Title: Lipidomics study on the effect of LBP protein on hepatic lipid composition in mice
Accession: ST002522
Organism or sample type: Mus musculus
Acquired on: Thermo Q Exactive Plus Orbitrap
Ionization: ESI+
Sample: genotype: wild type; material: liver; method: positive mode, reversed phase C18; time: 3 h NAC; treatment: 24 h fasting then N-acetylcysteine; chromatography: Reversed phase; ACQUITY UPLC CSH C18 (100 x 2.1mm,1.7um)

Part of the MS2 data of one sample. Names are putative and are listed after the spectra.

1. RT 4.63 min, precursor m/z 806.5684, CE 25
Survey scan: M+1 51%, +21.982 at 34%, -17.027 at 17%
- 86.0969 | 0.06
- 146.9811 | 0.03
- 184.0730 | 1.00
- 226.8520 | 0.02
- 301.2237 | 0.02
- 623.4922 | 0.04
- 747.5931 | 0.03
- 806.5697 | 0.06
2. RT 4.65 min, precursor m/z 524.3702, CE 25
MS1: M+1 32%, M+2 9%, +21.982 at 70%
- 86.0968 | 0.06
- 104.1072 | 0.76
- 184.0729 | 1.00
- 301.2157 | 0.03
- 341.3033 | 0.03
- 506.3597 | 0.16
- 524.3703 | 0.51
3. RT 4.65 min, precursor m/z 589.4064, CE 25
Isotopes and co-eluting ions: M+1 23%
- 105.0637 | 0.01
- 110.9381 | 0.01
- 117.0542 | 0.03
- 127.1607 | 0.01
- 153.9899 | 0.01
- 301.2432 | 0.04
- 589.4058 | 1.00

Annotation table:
1 (806.5684): Ion C46H81NO8P+, likely [M+H]+ of C46H80NO8P; structure open. Class: Glycerophospholipids.
Peaks: 806.5697 = C46H81NO8P+ precursor; 184.0730 = C5H15NO4P+; 86.0969 = C5H12N+
2 (524.3702): [M+H]+ of LPC 18:0, C26H54NO7P (rule-based lipid annotation).
Peaks: 524.3703 = C26H55NO7P+ precursor; 506.3597 = C26H53NO6P+; 184.0729 = C5H15NO4P+; 104.1072 = C5H14NO+; 86.0968 = C5H12N+
3 (589.4064): No confident match or formula.
